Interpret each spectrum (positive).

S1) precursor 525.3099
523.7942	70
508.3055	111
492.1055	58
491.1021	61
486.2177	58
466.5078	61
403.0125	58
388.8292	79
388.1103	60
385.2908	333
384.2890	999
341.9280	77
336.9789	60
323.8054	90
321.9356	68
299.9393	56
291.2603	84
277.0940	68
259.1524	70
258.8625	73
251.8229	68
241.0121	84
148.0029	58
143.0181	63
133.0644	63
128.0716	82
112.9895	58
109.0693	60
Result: Unknown. It comes off at 7.7 min.

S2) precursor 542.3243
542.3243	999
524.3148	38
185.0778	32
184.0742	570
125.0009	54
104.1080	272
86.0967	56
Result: Lipid: LPC 20:5 (C28H48NO7P, [M+H]+). It comes off at 7.8 min.
Peak formulas, by exact mass: 542.3243 C28H49NO7P+ precursor | 524.3148 C28H47NO6P+ (loss of H2O) | 184.0742 C5H15NO4P+ | 125.0009 C2H6O4P+ | 104.1080 C5H14NO+ | 86.0967 C5H12N+

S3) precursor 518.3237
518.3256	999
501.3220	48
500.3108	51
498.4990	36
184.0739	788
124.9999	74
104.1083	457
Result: Level 3: LPC 18:3 | C26H48NO7P | [M+H]+. It comes off at 7.7 min.
Peak formulas, by exact mass: 518.3256 C26H49NO7P+ precursor | 184.0739 C5H15NO4P+ | 124.9999 C2H6O4P+ | 104.1083 C5H14NO+

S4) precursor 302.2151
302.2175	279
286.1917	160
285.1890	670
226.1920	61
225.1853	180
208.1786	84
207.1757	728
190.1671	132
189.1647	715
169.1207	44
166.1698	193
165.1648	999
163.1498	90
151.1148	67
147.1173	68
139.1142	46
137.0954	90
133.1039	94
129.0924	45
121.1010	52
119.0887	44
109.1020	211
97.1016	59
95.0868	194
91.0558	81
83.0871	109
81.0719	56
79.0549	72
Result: Composition C16H32NO2S+; not identified further. It comes off at 7.0 min.
Peak formulas, by exact mass: 302.2175 C16H32NO2S+ precursor | 285.1890 C16H29O2S+ (loss of NH3) | 225.1853 C14H25O2+ (loss of C2H7NS) | 207.1757 C14H23O+ (loss of C2H9NOS) | 189.1647 C14H21+ | 165.1648 C12H21+ | 163.1498 C12H19+ | 147.1173 C11H15+ | 133.1039 C7H17S+ | 129.0924 C7H13O2+ | 121.1010 C9H13+ | 119.0887 C6H15S+ | 109.1020 C8H13+ | 97.1016 C7H13+ | 95.0868 C7H11+ | 91.0558 C7H7+ | 83.0871 C6H11+ | 79.0549 C6H7+

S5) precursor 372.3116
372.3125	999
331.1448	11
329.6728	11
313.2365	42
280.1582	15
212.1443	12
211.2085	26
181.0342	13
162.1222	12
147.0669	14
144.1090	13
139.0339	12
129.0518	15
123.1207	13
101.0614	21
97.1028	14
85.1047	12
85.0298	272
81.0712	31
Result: Composition C21H42NO4+; not identified further. Likely class: Fatty Acyls. It comes off at 8.0 min.
Peak formulas, by exact mass: 372.3125 C21H42NO4+ precursor | 313.2365 C18H33O4+ (loss of C3H9N) | 211.2085 C14H27O+ | 147.0669 C6H11O4+ | 101.0614 C5H9O2+ | 97.1028 C7H13+ | 85.0298 C4H5O2+ | 81.0712 C6H9+

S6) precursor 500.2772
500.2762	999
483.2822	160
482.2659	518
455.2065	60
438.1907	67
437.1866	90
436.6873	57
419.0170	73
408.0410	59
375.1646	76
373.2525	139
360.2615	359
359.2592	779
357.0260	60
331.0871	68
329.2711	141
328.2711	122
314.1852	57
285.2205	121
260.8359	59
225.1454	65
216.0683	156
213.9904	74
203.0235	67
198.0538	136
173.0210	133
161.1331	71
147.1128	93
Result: Lipid: LPE 20:5 (C25H42NO7P, [M+H]+). It comes off at 7.7 min.
Peak formulas, by exact mass: 500.2762 C25H43NO7P+ precursor | 482.2659 C25H41NO6P+ (loss of H2O) | 373.2525 C20H38O4P+ | 359.2592 C23H35O3+ | 329.2711 C19H37O4+ | 285.2205 C20H29O+ | 216.0683 C12H10NO3+ | 213.9904 C7H5NO5P+ | 198.0538 C5H13NO5P+ | 173.0210 C3H10O6P+ | 161.1331 C12H17+

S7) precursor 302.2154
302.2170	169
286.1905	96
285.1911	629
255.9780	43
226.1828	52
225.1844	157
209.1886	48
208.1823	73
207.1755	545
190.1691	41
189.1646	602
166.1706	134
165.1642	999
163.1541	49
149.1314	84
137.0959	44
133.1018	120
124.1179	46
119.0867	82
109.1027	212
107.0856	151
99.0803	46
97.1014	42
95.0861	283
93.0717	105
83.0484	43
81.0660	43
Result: Composition C16H32NO2S+; not identified further. It comes off at 6.9 min.
Peak formulas, by exact mass: 302.2170 C16H32NO2S+ precursor | 285.1911 C16H29O2S+ (loss of NH3) | 226.1828 C13H24NO2+ (loss of C3H8S) | 225.1844 C14H25O2+ (loss of C2H7NS) | 207.1755 C14H23O+ (loss of C2H9NOS) | 189.1646 C14H21+ | 165.1642 C12H21+ | 137.0959 C9H13O+ | 133.1018 C10H13+ | 119.0867 C9H11+ | 109.1027 C8H13+ | 107.0856 C8H11+ | 99.0803 C6H11O+ | 97.1014 C7H13+ | 95.0861 C7H11+ | 93.0717 C7H9+ | 83.0484 C5H7O+

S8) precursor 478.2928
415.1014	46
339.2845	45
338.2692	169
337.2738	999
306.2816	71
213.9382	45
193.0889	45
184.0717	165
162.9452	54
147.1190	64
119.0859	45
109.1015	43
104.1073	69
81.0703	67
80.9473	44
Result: Composition C23H45NO7P+; not identified further. It comes off at 8.0 min.
Peak formulas, by exact mass: 338.2692 C20H36NO3+ | 337.2738 C21H37O3+ | 306.2816 C20H36NO+ | 147.1190 C11H15+ | 119.0859 C9H11+ | 109.1015 C8H13+ | 104.1073 C5H14NO+ | 81.0703 C6H9+

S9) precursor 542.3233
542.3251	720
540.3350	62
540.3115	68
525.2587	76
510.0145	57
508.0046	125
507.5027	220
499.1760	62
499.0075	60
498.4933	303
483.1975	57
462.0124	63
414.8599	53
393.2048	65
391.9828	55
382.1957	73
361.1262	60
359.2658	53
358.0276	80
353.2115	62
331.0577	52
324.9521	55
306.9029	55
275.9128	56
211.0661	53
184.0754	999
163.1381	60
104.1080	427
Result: Fragments are those of a lysophosphatidylcholine. Mass fits LPC 20:5, C28H48NO7P, as [M+H]+. Double-bond position and branching are not determined. It comes off at 7.8 min.
Peak formulas, by exact mass: 542.3251 C28H49NO7P+ precursor | 393.2048 C18H34O7P+ | 353.2115 C16H34O6P+ | 104.1080 C5H14NO+

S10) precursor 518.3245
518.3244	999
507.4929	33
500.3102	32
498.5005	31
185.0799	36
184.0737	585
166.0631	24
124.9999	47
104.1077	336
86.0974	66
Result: lysophosphatidylcholine; LPC 18:3; C26H48NO7P; [M+H]+. The chain is known only by its carbons and double bonds. It comes off at 7.8 min.
Peak formulas, by exact mass: 518.3244 C26H49NO7P+ precursor | 184.0737 C5H15NO4P+ | 166.0631 C5H13NO3P+ | 124.9999 C2H6O4P+ | 104.1077 C5H14NO+ | 86.0974 C5H12N+

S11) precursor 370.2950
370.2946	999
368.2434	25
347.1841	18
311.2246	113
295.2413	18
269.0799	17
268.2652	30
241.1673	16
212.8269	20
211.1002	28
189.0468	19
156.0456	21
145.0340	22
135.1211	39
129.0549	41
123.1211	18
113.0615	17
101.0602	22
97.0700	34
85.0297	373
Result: Composition C21H40NO4+; not identified further. It comes off at 7.6 min.
Peak formulas, by exact mass: 370.2946 C21H40NO4+ precursor | 311.2246 C18H31O4+ (loss of C3H9N) | 268.2652 C17H34NO+ | 129.0549 C6H9O3+ | 113.0615 C6H9O2+ | 101.0602 C5H9O2+ | 85.0297 C4H5O2+

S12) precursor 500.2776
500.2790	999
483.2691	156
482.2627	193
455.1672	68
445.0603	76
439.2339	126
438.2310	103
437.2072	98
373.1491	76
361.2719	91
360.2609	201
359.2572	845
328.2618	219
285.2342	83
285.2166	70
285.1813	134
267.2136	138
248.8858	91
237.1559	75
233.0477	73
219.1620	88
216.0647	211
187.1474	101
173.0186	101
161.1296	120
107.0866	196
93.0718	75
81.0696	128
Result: [M+H]+ of LPE 20:5, C25H42NO7P (rule-based lipid annotation). It comes off at 7.7 min.
Peak formulas, by exact mass: 500.2790 C25H43NO7P+ precursor | 359.2572 C23H35O3+ | 267.2136 C20H27+ | 219.1620 C11H23O4+ | 216.0647 C5H15NO6P+ | 107.0866 C8H11+ | 93.0718 C7H9+ | 81.0696 C6H9+

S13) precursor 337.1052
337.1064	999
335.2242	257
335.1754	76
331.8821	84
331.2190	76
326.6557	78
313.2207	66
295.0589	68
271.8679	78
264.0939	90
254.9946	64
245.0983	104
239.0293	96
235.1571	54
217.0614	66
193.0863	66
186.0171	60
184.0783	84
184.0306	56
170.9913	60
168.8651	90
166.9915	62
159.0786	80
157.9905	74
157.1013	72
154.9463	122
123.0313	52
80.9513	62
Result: No confident match or formula. It comes off at 7.9 min.

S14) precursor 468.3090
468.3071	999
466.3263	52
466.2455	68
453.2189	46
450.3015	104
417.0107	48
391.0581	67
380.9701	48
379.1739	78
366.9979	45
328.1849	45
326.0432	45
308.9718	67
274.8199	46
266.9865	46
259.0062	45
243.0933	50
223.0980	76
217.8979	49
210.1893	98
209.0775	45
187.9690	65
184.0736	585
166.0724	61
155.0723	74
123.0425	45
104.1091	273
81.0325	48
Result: Composition C22H47NO7P+; not identified further. Likely class: Glycerophospholipids. It comes off at 7.6 min.
Peak formulas, by exact mass: 468.3071 C22H47NO7P+ precursor | 450.3015 C22H45NO6P+ (loss of H2O) | 223.0980 C12H15O4+ | 184.0736 C5H15NO4P+ | 155.0723 C8H11O3+

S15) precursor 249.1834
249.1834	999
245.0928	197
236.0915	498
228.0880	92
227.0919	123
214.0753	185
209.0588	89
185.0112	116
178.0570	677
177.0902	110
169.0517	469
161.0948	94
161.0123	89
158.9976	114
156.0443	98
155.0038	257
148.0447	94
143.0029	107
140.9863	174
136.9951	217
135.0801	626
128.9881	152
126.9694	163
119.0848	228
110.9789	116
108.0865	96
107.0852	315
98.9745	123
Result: No confident match or formula. It comes off at 7.4 min.

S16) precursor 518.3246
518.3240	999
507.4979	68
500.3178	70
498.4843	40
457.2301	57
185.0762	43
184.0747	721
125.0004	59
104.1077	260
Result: lysophosphatidylcholine; LPC 18:3; C26H48NO7P; [M+H]+. It comes off at 7.7 min.
Peak formulas, by exact mass: 518.3240 C26H49NO7P+ precursor | 500.3178 C26H47NO6P+ (loss of H2O) | 184.0747 C5H15NO4P+ | 125.0004 C2H6O4P+ | 104.1077 C5H14NO+

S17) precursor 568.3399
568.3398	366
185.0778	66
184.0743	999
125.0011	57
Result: LPC 22:6, C30H50NO7P, [M+H]+ (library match). The chain is known only by its carbons and double bonds. It comes off at 8.1 min.
Peak formulas, by exact mass: 568.3398 C30H51NO7P+ precursor | 184.0743 C5H15NO4P+ | 125.0011 C2H6O4P+

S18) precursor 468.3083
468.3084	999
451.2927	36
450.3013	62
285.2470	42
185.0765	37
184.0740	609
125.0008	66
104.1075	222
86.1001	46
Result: LPC 14:0, C22H46NO7P, [M+H]+; lysophosphatidylcholine by its class-specific fragments. The spectrum gives chain length, not branching or attachment site. It comes off at 7.6 min.
Peak formulas, by exact mass: 468.3084 C22H47NO7P+ precursor | 450.3013 C22H45NO6P+ (loss of H2O) | 184.0740 C5H15NO4P+ | 125.0008 C2H6O4P+ | 104.1075 C5H14NO+

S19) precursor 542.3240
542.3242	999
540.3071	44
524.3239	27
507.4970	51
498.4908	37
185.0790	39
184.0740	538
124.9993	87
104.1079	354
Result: [M+H]+ of LPC 20:5, C28H48NO7P (rule-based lipid annotation). It comes off at 7.8 min.
Peak formulas, by exact mass: 542.3242 C28H49NO7P+ precursor | 184.0740 C5H15NO4P+ | 124.9993 C2H6O4P+ | 104.1079 C5H14NO+

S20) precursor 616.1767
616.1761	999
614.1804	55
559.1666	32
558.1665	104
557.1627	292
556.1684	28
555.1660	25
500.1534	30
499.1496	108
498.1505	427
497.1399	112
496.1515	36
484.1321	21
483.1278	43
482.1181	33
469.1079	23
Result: Not annotated. It comes off at 7.3 min.

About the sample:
Sample origin: Mus musculus
Instrument: maXis 4G
Extract: methanol
Dose: undiluted
Setting: germ-free
Material: peripheral blood plasma
Data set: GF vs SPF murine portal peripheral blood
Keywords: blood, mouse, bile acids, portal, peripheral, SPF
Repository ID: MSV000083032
